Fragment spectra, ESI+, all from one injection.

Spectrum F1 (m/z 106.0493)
52.9782;0.021 / 60.0444;1.000 (C2H6NO+) / 64.0409;0.023 / 80.9732;0.025 / 88.0393;0.979 (C3H6NO2+)
89.0611;0.022
Interpretation: Likely formula C3H7NO3 ([M+H]+, ion C3H8NO3+). tR 347 s.
Possible structures for C3H7NO3 [M+H]+ (probability): SERINE, NC(CO)C(=O)O 0.15; 1-amino-1,3-dihydroxypropan-2-one, NC(O)C(=O)CO 0.07; 2,2-dihydroxypropanamide, CC(O)(O)C(N)=O 0.06; 2-amino-2-hydroxypropanoic acid, CC(N)(O)C(=O)O 0.04; (1-amino-1-hydroxyethyl) formate, CC(N)(O)OC=O 0.03; something else 0.65

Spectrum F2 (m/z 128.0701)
82.0651;1.000 (C5H8N+) / 84.0808;0.027 / 100.0756;0.153 (C5H10NO+) / 110.0600;0.954 (C6H8NO+) / 111.0441;0.691 (C6H7O2+)
128.0706;0.304 (precursor)
Interpretation: Ion formula C6H10NO2+; adduct and structure open. tR 355 s.

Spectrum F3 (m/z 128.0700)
82.0651;0.809 (C5H8N+) / 84.0807;0.025 / 100.0757;0.251 (C5H10NO+) / 110.0601;0.782 (C6H8NO+) / 111.0441;1.000 (C6H7O2+)
128.0707;0.288 (precursor)
Interpretation: Ion formula C6H10NO2+; adduct and structure open. tR 385 s.

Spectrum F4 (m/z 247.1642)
102.9848;0.054 / 212.1281;0.918 (C11H18NO3+) / 229.1546;1.000 (C11H21N2O3+) / 230.1385;0.751 (C11H20NO4+)
Interpretation: Ion formula C11H23N2O4+; adduct and structure open. tR 496 s.

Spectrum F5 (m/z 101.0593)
57.0699;1.000 (C4H9+) / 65.0526;0.117 / 77.9636;0.120 / 82.0651;0.611 / 83.0491;0.318 (C5H7O+)
94.8554;0.114
Interpretation: Ion formula C5H9O2+; adduct and structure open. tR 507 s.
Possible structures for C5H8O2 [M+H]+ (probability): Tiglic acid, CC=C(C)C(=O)O 0.06; 1-propan-2-yl-2,4-dioxabicyclo[1.1.0]butane, CC(C)C12OC1O2 0.04; Glutaraldehyde, O=CCCCC=O 0.03; something else 0.87

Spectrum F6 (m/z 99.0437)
59.0890;0.035 / 61.9848;0.038 / 71.0491;1.000 (C4H7O+) / 72.0442;0.048 / 80.9926;0.090
81.0334;0.121 (C5H5O+) / 81.0446;0.109 / 81.0698;0.119
Interpretation: Ion formula C5H7O2+; adduct and structure open. tR 511 s.
Possible structures (probability): Levulinic acid, CC(=O)CCC(=O)O as [M+H-H2O]+ 0.30; 2-methylbut-2-enedial, CC(C=O)=CC=O as [M+H]+ 0.05; alpha-Angelica lactone, CC1=CCC(=O)O1 as [M+H]+ 0.03; something else 0.62

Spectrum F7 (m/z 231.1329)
86.0601;0.226 (C4H8NO+) / 128.0709;0.115 (C6H10NO2+) / 178.0866;0.093 (C10H12NO2+) / 196.0972;0.282 (C10H14NO3+) / 213.1238;0.105 (C10H17N2O3+)
214.1077;1.000 (C10H16NO4+)
Interpretation: Ion formula C10H19N2O4+; adduct and structure open. Class: Carboxylic acids and derivatives. tR 521 s.

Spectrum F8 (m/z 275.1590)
112.0757;0.044 (C6H10NO+) / 239.1392;0.021 / 240.1232;0.225 (C12H18NO4+) / 257.1497;0.110 (C12H21N2O4+) / 258.1336;1.000 (C12H20NO5+)
258.1542;0.031
Interpretation: Likely formula C12H22N2O5 ([M+H]+, ion C12H23N2O5+). Class: Carboxylic acids and derivatives. tR 530 s.

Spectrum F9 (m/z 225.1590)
96.0809;0.027 / 98.0964;1.000 (C6H12N+) / 105.0335;0.020 / 147.0442;0.022 / 180.1386;0.029
194.9380;0.022 / 195.0742;0.021 / 196.1334;0.269 (C11H18NO2+) / 198.1490;0.088 (C11H20NO2+) / 207.1494;0.115 (C12H19N2O+)
208.1334;0.447 (C12H18NO2+) / 225.1599;0.129 (precursor)
Interpretation: Ion formula C12H21N2O2+; adduct and structure open. tR 551 s.

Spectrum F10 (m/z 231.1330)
86.0600;0.181 (C4H8NO+) / 102.9849;0.021 / 120.0236;0.034 / 128.0707;0.086 (C6H10NO2+) / 170.1177;0.040 (C9H16NO2+)
178.0862;0.053 (C10H12NO2+) / 196.0969;0.210 (C10H14NO3+) / 213.1235;0.454 (C10H17N2O3+) / 214.1075;1.000 (C10H16NO4+)
Interpretation: Ion formula C10H19N2O4+; adduct and structure open. Class: Carboxylic acids and derivatives. tR 554 s.

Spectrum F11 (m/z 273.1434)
128.0707;0.053 (C6H10NO2+) / 145.0972;0.041 (C6H13N2O2+) / 146.0812;0.042 (C6H12NO3+) / 228.1231;0.021 / 238.1075;0.245 (C12H16NO4+)
255.1340;0.693 (C12H19N2O4+) / 256.1179;1.000 (C12H18NO5+)
Interpretation: Likely formula C12H20N2O5 ([M+H]+, ion C12H21N2O5+). tR 566 s.

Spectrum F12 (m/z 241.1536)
111.0441;0.022 / 113.1074;0.091 (C6H13N2+) / 114.0914;1.000 (C6H12NO+) / 128.0707;0.173 (C6H10NO2+) / 206.1176;0.070 (C12H16NO2+)
223.1442;0.111 (C12H19N2O2+) / 224.1283;0.670 (C12H18NO3+)
Interpretation: Ion formula C12H21N2O3+; adduct and structure open. tR 578 s.

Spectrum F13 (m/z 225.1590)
96.0808;0.027 / 98.0964;1.000 (C6H12N+) / 105.0335;0.029 / 147.0442;0.029 / 180.1384;0.036
194.9380;0.024 / 196.1334;0.276 (C11H18NO2+) / 198.1490;0.100 (C11H20NO2+) / 207.1210;0.095 / 207.1493;0.110 (C12H19N2O+)
208.1333;0.491 (C12H18NO2+) / 225.1599;0.139 (precursor)
Interpretation: Ion formula C12H21N2O2+; adduct and structure open. tR 582 s.

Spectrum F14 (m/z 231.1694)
196.1336;0.154 (C11H18NO2+) / 213.1602;0.115 (C11H21N2O2+) / 214.1440;1.000 (C11H20NO3+)
Interpretation: Likely formula C11H22N2O3 ([M+H]+, ion C11H23N2O3+). tR 603 s.

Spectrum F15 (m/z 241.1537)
96.0808;0.031 / 114.0915;0.248 (C6H12NO+) / 128.0708;0.086 (C6H10NO2+) / 206.1178;0.031 / 223.1161;0.031
223.1443;0.027 / 224.1283;1.000 (C12H18NO3+) / 241.1550;0.119 (precursor)
Interpretation: Ion formula C12H21N2O3+; adduct and structure open. tR 607 s.

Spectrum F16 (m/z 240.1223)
95.0493;0.026 / 111.0443;0.024 / 112.0759;0.314 (C6H10NO+) / 128.0709;0.040 (C6H10NO2+) / 130.0865;0.026
140.0712;0.036 / 178.1231;0.034 / 194.1180;0.119 (C11H16NO2+) / 204.1024;0.197 (C12H14NO2+) / 212.1287;0.058 (C11H18NO3+)
222.1128;1.000 (C12H16NO3+)
Interpretation: Likely formula C12H17NO4 ([M+H]+, ion C12H18NO4+). tR 612 s.

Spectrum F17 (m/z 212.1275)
84.0809;0.540 (C5H10N+) / 85.0649;0.458 (C5H9O+) / 100.0758;0.045 (C5H10NO+) / 112.0759;0.145 (C6H10NO+) / 120.0239;0.033
128.0709;0.107 (C6H10NO2+) / 130.0865;0.080 (C6H12NO2+) / 150.1281;0.027 / 152.1072;0.087 (C9H14NO+) / 166.1229;0.046 (C10H16NO+)
169.9065;0.050 / 170.9068;0.024 / 170.9145;0.021 / 176.1072;0.024 / 184.1335;0.153 (C10H18NO2+)
193.9070;0.069 / 193.9303;0.041 / 194.0814;0.066 / 194.1179;1.000 (C11H16NO2+) / 195.1212;0.116
212.1285;0.084 (precursor)
Interpretation: Likely formula C11H17NO3 ([M+H]+, ion C11H18NO3+). tR 613 s.

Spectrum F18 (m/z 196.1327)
86.0964;0.086 (C5H12N+) / 97.0648;0.040 (C6H9O+) / 100.0756;0.071 (C5H10NO+) / 110.0601;0.038 / 111.0441;0.347 (C6H7O2+)
112.0757;0.204 (C6H10NO+) / 128.0707;0.670 (C6H10NO2+) / 133.1014;0.031 / 140.0706;0.454 (C7H10NO2+) / 150.1278;0.142 (C10H16N+)
151.9222;0.038 / 152.1434;0.055 (C10H18N+) / 161.0961;0.037 / 165.9016;0.046 / 168.1383;1.000 (C10H18NO+)
169.9328;0.129 / 177.9197;0.048 / 178.0863;0.031 / 178.1227;0.415 (C11H16NO+) / 179.9284;0.121
183.9121;0.051 / 196.1333;0.141 (precursor)
Interpretation: Ion formula C11H18NO2+; adduct and structure open. tR 614 s.

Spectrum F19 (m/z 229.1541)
84.0809;0.200 (C5H10N+) / 211.1447;0.232 (C11H19N2O2+) / 212.1285;1.000 (C11H18NO3+)
Interpretation: Likely formula C11H20N2O3 ([M+H]+, ion C11H21N2O3+). tR 628 s.

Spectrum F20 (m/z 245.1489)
100.0758;0.488 (C5H10NO+) / 128.0709;0.119 (C6H10NO2+) / 200.0922;0.027 / 210.1130;0.086 (C11H16NO3+) / 227.1396;0.101 (C11H19N2O3+)
228.1234;1.000 (C11H18NO4+)
Interpretation: Ion formula C11H21N2O4+; adduct and structure open. tR 629 s.

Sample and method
Source given for the study: environmental samples
Instrument: LTQ Orbitrap Velos Pro
Preparation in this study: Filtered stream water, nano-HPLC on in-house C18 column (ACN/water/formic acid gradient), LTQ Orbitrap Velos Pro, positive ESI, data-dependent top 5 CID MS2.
This injection: treatment: DBNPA biocide; health: hydraulic fracturing impacted; time: day 0; material: stream water; setting: Alex Branch stream; microcosm type: abiotic
Data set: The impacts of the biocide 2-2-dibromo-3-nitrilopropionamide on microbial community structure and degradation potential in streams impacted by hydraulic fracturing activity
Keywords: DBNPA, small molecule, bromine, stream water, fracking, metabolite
